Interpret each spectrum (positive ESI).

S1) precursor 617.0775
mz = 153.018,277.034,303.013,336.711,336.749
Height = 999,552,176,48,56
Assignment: Ion formula C27H21O17+; adduct and structure open. Likely class: Tannins. Estimated probability 0.99. Retention time: 3.4 min.
Assigned peaks: 277.034 = C13H9O7+ | 153.018 = C7H5O4+

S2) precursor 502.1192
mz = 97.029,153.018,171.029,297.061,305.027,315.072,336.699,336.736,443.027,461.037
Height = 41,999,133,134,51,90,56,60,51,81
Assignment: [M+NH4]+ of C20H20O14: O=C(OCC1OC(OC(=O)c2cc(O)c(O)c(O)c2)C(O)C(O)C1O)c1cc(O)c(O)c(O)c1, or an isomer much like it. Likely class: Tannins. Estimated probability 0.90. Retention time: 3.3 min.
Assigned peaks: 315.072 = C13H15O9+ loss of C7H9NO5 | 297.061 = C13H13O8+ | 171.029 = C7H7O5+ | 153.018 = C7H5O4+ | 97.029 = C5H5O2+
Chance of each structure for C20H20O14 [M+NH4]+: O=C(OCC1OC(OC(=O)c2cc(O)c(O)c(O)c2)C(O)C(O)C1O)c1cc(O)c(O)c(O)c1 34% | O=C(OCC1OC(O)C(O)C(OC(=O)c2cc(O)c(O)c(O)c2)C1O)c1cc(O)c(O)c(O)c1 3% | none of these 63%

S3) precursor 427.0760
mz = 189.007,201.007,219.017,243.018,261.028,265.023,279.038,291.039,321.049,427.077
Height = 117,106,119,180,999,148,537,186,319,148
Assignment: No annotation. Retention time: 1.9 min.

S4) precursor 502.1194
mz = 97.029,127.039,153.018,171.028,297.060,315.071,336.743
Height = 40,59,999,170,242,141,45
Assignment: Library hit: [3,4,5-trihydroxy-6-(3,4,5-trihydroxybenzoyl)oxyoxan-2-yl]methyl 3,4,5-trihydroxybenzoate; C20H20O14; [M+NH4]+; c1c(C(=O)OC2OC(COC(=O)c3cc(O)c(O)c(O)c3)C(O)C(O)C2O)cc(O)c(O)c1O. Isomers are not excluded. (Tannins). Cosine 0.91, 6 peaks. Retention time: 3.4 min.
Assigned peaks: 315.071 = C13H15O9+ loss of C7H9NO5 | 297.060 = C13H13O8+ | 171.028 = C7H7O5+ | 153.018 = C7H5O4+ | 127.039 = C6H7O3+ | 97.029 = C5H5O2+

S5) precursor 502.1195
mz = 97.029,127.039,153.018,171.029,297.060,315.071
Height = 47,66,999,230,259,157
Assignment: Level 2: [3,4,5-trihydroxy-6-(3,4,5-trihydroxybenzoyl)oxyoxan-2-yl]methyl 3,4,5-trihydroxybenzoate | C20H20O14 | [M+NH4]+ | O=C(OCC1OC(OC(=O)c2cc(O)c(O)c(O)c2)C(O)C(O)C1O)c1cc(O)c(O)c(O)c1 No standard was run, so an isomer is possible. (Phenylpropanoids and polyketides > Tannins). Retention time: 3.5 min.
Assigned peaks: 315.071 = C13H15O9+ loss of C7H9NO5 | 297.060 = C13H13O8+ | 171.029 = C7H7O5+ | 153.018 = C7H5O4+ | 127.039 = C6H7O3+ | 97.029 = C5H5O2+

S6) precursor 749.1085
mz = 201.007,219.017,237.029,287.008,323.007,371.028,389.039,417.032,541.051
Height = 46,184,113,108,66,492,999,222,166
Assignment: No annotation. Retention time: 2.2 min.

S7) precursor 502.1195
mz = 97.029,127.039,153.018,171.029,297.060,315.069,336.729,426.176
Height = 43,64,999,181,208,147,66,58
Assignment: Level 2: [3,4,5-trihydroxy-6-(3,4,5-trihydroxybenzoyl)oxyoxan-2-yl]methyl 3,4,5-trihydroxybenzoate | C20H20O14 | [M+NH4]+ | O=C(OCC1OC(OC(=O)c2cc(O)c(O)c(O)c2)C(O)C(O)C1O)c1cc(O)c(O)c(O)c1 No standard was run, so an isomer is possible. Class: Phenylpropanoids and polyketides / Tannins. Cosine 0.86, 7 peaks. Retention time: 3.5 min.
Assigned peaks: 297.060 = C13H13O8+ | 171.029 = C7H7O5+ | 153.018 = C7H5O4+ | 127.039 = C6H7O3+ | 97.029 = C5H5O2+

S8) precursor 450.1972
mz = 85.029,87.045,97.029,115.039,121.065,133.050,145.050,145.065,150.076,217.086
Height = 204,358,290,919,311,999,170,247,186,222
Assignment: [M+NH4]+ of C19H28O11: osmanthuside H, OCC1(O)COC(OCC2OC(OCCc3ccc(O)cc3)C(O)C(O)C2O)C1O, or an isomer much like it. Likely class: Phenols. Estimated probability 0.92. Retention time: 3.4 min.
Assigned peaks: 217.086 = C13H13O3+ | 150.076 = C5H12NO4+ | 145.065 = C10H9O+ | 145.050 = C6H9O4+ | 133.050 = C5H9O4+ | 121.065 = C8H9O+ | 115.039 = C5H7O3+ | 97.029 = C5H5O2+ | 87.045 = C4H7O2+ | 85.029 = C4H5O2+

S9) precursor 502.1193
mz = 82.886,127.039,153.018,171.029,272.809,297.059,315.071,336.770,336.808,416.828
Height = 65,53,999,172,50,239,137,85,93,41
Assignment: [M+NH4]+ of C20H20O14: O=C(OCC1OC(OC(=O)c2cc(O)c(O)c(O)c2)C(O)C(O)C1O)c1cc(O)c(O)c(O)c1, or an isomer much like it. Likely class: Tannins. Estimated probability 0.91. Retention time: 3.0 min.
Assigned peaks: 315.071 = C13H15O9+ loss of C7H9NO5 | 171.029 = C7H7O5+ | 153.018 = C7H5O4+ | 127.039 = C6H7O3+
Chance of each structure for C20H20O14 [M+NH4]+: O=C(OCC1OC(OC(=O)c2cc(O)c(O)c(O)c2)C(O)C(O)C1O)c1cc(O)c(O)c(O)c1 34% | O=C(OCC1OC(O)C(O)C(OC(=O)c2cc(O)c(O)c(O)c2)C1O)c1cc(O)c(O)c(O)c1 3% | none of these 63%

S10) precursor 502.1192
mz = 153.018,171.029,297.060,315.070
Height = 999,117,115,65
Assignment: [M+NH4]+, C20H20O14, OC1C(O)C(COC(=O)c2cc(O)c(O)c(O)c2)OC(OC(=O)c2cc(O)c(O)c(O)c2)C1O, [3,4,5-trihydroxy-6-(3,4,5-trihydroxybenzoyl)oxyoxan-2-yl]methyl 3,4,5-trihydroxybenzoate [level 2] A positional isomer or stereoisomer could give the same spectrum. (Phenylpropanoids and polyketides / Tannins). Retention time: 3.2 min.
Assigned peaks: 297.060 = C13H13O8+ | 171.029 = C7H7O5+ | 153.018 = C7H5O4+

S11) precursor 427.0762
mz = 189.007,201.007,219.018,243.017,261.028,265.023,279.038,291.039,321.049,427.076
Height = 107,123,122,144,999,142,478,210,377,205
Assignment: No confident match or formula. Retention time: 1.8 min.

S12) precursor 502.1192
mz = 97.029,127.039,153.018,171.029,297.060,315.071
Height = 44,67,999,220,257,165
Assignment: Neutral formula C20H20O14 ([M+NH4]+); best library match [3,4,5-trihydroxy-6-(3,4,5-trihydroxybenzoyl)oxyoxan-2-yl]methyl 3,4,5-trihydroxybenzoate, SMILES O=C(OCC1OC(OC(=O)c2cc(O)c(O)c(O)c2)C(O)C(O)C1O)c1cc(O)c(O)c(O)c1. Regioisomers cannot be ruled out by MS2. Class: Tannins. Retention time: 3.5 min.
Assigned peaks: 315.071 = C13H15O9+ loss of C7H9NO5 | 297.060 = C13H13O8+ | 171.029 = C7H7O5+ | 153.018 = C7H5O4+ | 127.039 = C6H7O3+ | 97.029 = C5H5O2+

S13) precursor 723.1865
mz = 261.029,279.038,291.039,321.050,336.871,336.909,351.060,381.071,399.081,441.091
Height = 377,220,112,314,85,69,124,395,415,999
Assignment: No confident match or formula. Retention time: 1.8 min.

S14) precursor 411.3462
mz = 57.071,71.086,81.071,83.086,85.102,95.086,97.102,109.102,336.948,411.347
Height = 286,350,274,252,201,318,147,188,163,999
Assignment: Likely formula C25H48O5 ([M+H-H2O]+, ion C25H47O4+). Likely class: Glycerolipids. Estimated probability 0.93. Retention time: 0.4 min.
Assigned peaks: 411.347 = precursor | 109.102 = C8H13+ | 97.102 = C7H13+ | 95.086 = C7H11+ | 85.102 = C6H13+ | 83.086 = C6H11+ | 81.071 = C6H9+ | 71.086 = C5H11+ | 57.071 = C4H9+

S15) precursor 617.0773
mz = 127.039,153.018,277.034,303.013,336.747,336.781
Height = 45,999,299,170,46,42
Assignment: Ion formula C27H21O17+; adduct and structure open. Likely class: Tannins. Estimated probability 0.99. Retention time: 3.1 min.
Assigned peaks: 277.034 = C13H9O7+ | 153.018 = C7H5O4+ | 127.039 = C6H7O3+

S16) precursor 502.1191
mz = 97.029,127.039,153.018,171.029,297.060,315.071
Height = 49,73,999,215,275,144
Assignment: Neutral formula C20H20O14 ([M+NH4]+); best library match [3,4,5-trihydroxy-6-(3,4,5-trihydroxybenzoyl)oxyoxan-2-yl]methyl 3,4,5-trihydroxybenzoate, SMILES O=C(OCC1OC(OC(=O)c2cc(O)c(O)c(O)c2)C(O)C(O)C1O)c1cc(O)c(O)c(O)c1. No standard was run, so an isomer is possible. Belongs to Tannins. Retention time: 3.5 min.
Assigned peaks: 315.071 = C13H15O9+ loss of C7H9NO5 | 297.060 = C13H13O8+ | 171.029 = C7H7O5+ | 153.018 = C7H5O4+ | 127.039 = C6H7O3+ | 97.029 = C5H5O2+

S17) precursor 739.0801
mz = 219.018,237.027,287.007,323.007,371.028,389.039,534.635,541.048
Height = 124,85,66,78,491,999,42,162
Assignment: Not annotated. Retention time: 1.9 min.

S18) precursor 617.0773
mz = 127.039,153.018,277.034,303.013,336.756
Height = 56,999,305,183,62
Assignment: Ion formula C27H21O17+; adduct and structure open. Likely class: Tannins. Estimated probability 0.99. Retention time: 3.1 min.
Assigned peaks: 277.034 = C13H9O7+ | 153.018 = C7H5O4+ | 127.039 = C6H7O3+

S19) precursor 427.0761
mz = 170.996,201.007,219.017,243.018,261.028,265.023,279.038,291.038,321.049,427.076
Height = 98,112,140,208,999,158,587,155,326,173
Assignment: Unassigned. Retention time: 1.9 min.

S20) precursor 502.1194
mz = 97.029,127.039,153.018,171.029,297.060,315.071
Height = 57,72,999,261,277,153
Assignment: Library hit: [3,4,5-trihydroxy-6-(3,4,5-trihydroxybenzoyl)oxyoxan-2-yl]methyl 3,4,5-trihydroxybenzoate; C20H20O14; [M+NH4]+; O=C(OCC1OC(OC(=O)c2cc(O)c(O)c(O)c2)C(O)C(O)C1O)c1cc(O)c(O)c(O)c1. Stereochemistry is not determined. Belongs to Phenylpropanoids and polyketides / Tannins. Retention time: 3.5 min.
Assigned peaks: 315.071 = C13H15O9+ loss of C7H9NO5 | 297.060 = C13H13O8+ | 171.029 = C7H7O5+ | 153.018 = C7H5O4+ | 127.039 = C6H7O3+ | 97.029 = C5H5O2+

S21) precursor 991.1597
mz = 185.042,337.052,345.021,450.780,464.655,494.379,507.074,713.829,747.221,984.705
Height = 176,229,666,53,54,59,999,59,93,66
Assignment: Ion formula C40H40NaO28+; adduct and structure open. Likely class: Tannins. Estimated probability 0.96. Retention time: 3.2 min.
Assigned peaks: 507.074 = C20H20NaO14+ | 345.021 = C14H10NaO9+ | 185.042 = C6H10NaO5+

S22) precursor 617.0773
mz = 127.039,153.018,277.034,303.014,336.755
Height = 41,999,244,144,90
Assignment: Ion formula C27H21O17+; adduct and structure open. Likely class: Tannins. Estimated probability 0.99. Retention time: 3.1 min.
Assigned peaks: 277.034 = C13H9O7+ | 153.018 = C7H5O4+ | 127.039 = C6H7O3+

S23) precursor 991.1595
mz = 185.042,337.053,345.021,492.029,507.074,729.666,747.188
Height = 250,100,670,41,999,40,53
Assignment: Ion formula C40H40NaO28+; adduct and structure open. Likely class: Tannins. Estimated probability 0.96. Retention time: 3.2 min.
Assigned peaks: 747.188 = C36H36NaO16+ | 507.074 = C20H20NaO14+ | 345.021 = C14H10NaO9+ | 337.053 = C13H14NaO9+ | 185.042 = C6H10NaO5+

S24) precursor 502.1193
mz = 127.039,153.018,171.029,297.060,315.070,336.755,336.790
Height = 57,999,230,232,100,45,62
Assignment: Level 2: [3,4,5-trihydroxy-6-(3,4,5-trihydroxybenzoyl)oxyoxan-2-yl]methyl 3,4,5-trihydroxybenzoate | C20H20O14 | [M+NH4]+ | O=C(OCC1OC(OC(=O)c2cc(O)c(O)c(O)c2)C(O)C(O)C1O)c1cc(O)c(O)c(O)c1 Stereochemistry is not determined. Compound class: Tannins. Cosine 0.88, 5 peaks. Retention time: 3.1 min.
Assigned peaks: 315.070 = C13H15O9+ loss of C7H9NO5 | 297.060 = C13H13O8+ | 171.029 = C7H7O5+ | 153.018 = C7H5O4+ | 127.039 = C6H7O3+

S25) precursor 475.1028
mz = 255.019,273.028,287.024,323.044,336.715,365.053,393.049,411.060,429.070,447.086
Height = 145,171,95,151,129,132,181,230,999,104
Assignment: No annotation. Retention time: 3.2 min.

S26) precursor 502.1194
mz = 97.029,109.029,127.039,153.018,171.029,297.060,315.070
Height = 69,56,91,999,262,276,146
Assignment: C20H20O14, seen as [M+NH4]+. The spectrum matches [3,4,5-trihydroxy-6-(3,4,5-trihydroxybenzoyl)oxyoxan-2-yl]methyl 3,4,5-trihydroxybenzoate, Oc1c(O)cc(C(=O)OCC2OC(OC(=O)c3cc(O)c(O)c(O)c3)C(O)C(O)C2O)cc1O (MSI level 2). Regioisomers cannot be ruled out by MS2. Class: Phenylpropanoids and polyketides / Tannins. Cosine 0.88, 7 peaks. Retention time: 3.5 min.
Assigned peaks: 297.060 = C13H13O8+ | 171.029 = C7H7O5+ | 153.018 = C7H5O4+ | 127.039 = C6H7O3+ | 109.029 = C6H5O2+ | 97.029 = C5H5O2+

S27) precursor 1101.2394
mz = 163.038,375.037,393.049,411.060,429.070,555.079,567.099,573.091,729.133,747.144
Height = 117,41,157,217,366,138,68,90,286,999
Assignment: No confident match or formula. Retention time: 3.3 min.

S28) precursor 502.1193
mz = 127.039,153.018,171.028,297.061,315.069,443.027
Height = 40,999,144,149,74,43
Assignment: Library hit: [3,4,5-trihydroxy-6-(3,4,5-trihydroxybenzoyl)oxyoxan-2-yl]methyl 3,4,5-trihydroxybenzoate; C20H20O14; [M+NH4]+; O=C(OCC1OC(OC(=O)c2cc(O)c(O)c(O)c2)C(O)C(O)C1O)c1cc(O)c(O)c(O)c1. Regioisomers cannot be ruled out by MS2. Belongs to Phenylpropanoids and polyketides > Tannins. Retention time: 3.3 min.
Assigned peaks: 297.061 = C13H13O8+ | 171.028 = C7H7O5+ | 153.018 = C7H5O4+ | 127.039 = C6H7O3+

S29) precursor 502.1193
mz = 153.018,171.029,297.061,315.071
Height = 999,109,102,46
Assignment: [M+NH4]+, C20H20O14, O=C(OCC1OC(OC(=O)c2cc(O)c(O)c(O)c2)C(O)C(O)C1O)c1cc(O)c(O)c(O)c1, [3,4,5-trihydroxy-6-(3,4,5-trihydroxybenzoyl)oxyoxan-2-yl]methyl 3,4,5-trihydroxybenzoate [level 2] Stereochemistry is not determined. (Tannins). Retention time: 3.2 min.
Assigned peaks: 315.071 = C13H15O9+ loss of C7H9NO5 | 297.061 = C13H13O8+ | 171.029 = C7H7O5+ | 153.018 = C7H5O4+

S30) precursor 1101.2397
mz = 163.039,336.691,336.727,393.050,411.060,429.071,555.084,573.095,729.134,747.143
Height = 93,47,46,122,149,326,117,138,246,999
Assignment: No annotation. Retention time: 3.2 min.

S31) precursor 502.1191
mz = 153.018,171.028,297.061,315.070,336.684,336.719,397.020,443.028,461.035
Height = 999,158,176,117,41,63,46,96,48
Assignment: [M+NH4]+ of C20H20O14: O=C(OCC1OC(OC(=O)c2cc(O)c(O)c(O)c2)C(O)C(O)C1O)c1cc(O)c(O)c(O)c1, or an isomer much like it. Likely class: Tannins. Estimated probability 0.91. Retention time: 3.3 min.
Assigned peaks: 315.070 = C13H15O9+ loss of C7H9NO5 | 297.061 = C13H13O8+ | 171.028 = C7H7O5+ | 153.018 = C7H5O4+
Chance of each structure for C20H20O14 [M+NH4]+: O=C(OCC1OC(OC(=O)c2cc(O)c(O)c(O)c2)C(O)C(O)C1O)c1cc(O)c(O)c(O)c1 34% | O=C(OCC1OC(O)C(O)C(OC(=O)c2cc(O)c(O)c(O)c2)C1O)c1cc(O)c(O)c(O)c1 3% | none of these 63%

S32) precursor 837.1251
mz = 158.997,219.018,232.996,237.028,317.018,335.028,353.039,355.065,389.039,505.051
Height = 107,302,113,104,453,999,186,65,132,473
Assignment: No confident match or formula. Retention time: 1.9 min.

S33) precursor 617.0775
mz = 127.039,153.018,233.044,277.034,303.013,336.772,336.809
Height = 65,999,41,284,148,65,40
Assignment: Ion formula C27H21O17+; adduct and structure open. Likely class: Tannins. Estimated probability 0.99. Retention time: 3.1 min.
Assigned peaks: 277.034 = C13H9O7+ | 233.044 = C12H9O5+ | 153.018 = C7H5O4+ | 127.039 = C6H7O3+

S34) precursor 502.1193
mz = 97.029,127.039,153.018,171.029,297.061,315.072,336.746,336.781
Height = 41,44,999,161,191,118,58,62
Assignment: [3,4,5-trihydroxy-6-(3,4,5-trihydroxybenzoyl)oxyoxan-2-yl]methyl 3,4,5-trihydroxybenzoate, C20H20O14, [M+NH4]+, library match (level 2). SMILES O=C(OCC1OC(OC(=O)c2cc(O)c(O)c(O)c2)C(O)C(O)C1O)c1cc(O)c(O)c(O)c1 Regioisomers cannot be ruled out by MS2. Class: Phenylpropanoids and polyketides > Tannins. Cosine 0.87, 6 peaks. Retention time: 3.1 min.
Assigned peaks: 315.072 = C13H15O9+ loss of C7H9NO5 | 297.061 = C13H13O8+ | 171.029 = C7H7O5+ | 153.018 = C7H5O4+ | 127.039 = C6H7O3+ | 97.029 = C5H5O2+

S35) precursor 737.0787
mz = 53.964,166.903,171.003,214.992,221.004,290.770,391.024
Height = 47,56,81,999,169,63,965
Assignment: No annotation. Retention time: 2.5 min.

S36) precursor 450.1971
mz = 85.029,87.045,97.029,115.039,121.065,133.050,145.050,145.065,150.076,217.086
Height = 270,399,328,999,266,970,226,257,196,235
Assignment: [M+NH4]+ of C19H28O11: osmanthuside H, OCC1(O)COC(OCC2OC(OCCc3ccc(O)cc3)C(O)C(O)C2O)C1O, or an isomer much like it. Likely class: Phenols. Estimated probability 0.92. Retention time: 3.3 min.
Assigned peaks: 217.086 = C13H13O3+ | 150.076 = C5H12NO4+ | 145.065 = C10H9O+ | 145.050 = C6H9O4+ | 133.050 = C5H9O4+ | 121.065 = C8H9O+ | 115.039 = C5H7O3+ | 97.029 = C5H5O2+ | 87.045 = C4H7O2+ | 85.029 = C4H5O2+

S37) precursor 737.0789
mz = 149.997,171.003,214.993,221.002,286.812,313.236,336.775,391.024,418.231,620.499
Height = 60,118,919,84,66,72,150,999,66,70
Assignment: Not annotated. Retention time: 2.6 min.

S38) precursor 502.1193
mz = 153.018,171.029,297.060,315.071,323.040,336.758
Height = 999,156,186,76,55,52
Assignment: [M+NH4]+, C20H20O14, O=C(OCC1OC(OC(=O)c2cc(O)c(O)c(O)c2)C(O)C(O)C1O)c1cc(O)c(O)c(O)c1, [3,4,5-trihydroxy-6-(3,4,5-trihydroxybenzoyl)oxyoxan-2-yl]methyl 3,4,5-trihydroxybenzoate [level 2] No standard was run, so an isomer is possible. Class: Phenylpropanoids and polyketides > Tannins. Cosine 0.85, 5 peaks. Retention time: 3.1 min.
Assigned peaks: 315.071 = C13H15O9+ loss of C7H9NO5 | 297.060 = C13H13O8+ | 171.029 = C7H7O5+ | 153.018 = C7H5O4+

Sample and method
Organism: Euphorbia milii var. splendens
Instrument: Orbitrap Fusion
Study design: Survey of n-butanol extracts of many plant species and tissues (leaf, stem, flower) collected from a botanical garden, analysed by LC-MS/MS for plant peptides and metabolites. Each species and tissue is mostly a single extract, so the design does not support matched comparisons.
Material: leaf
Setting: botanical garden, adult live plants
Title: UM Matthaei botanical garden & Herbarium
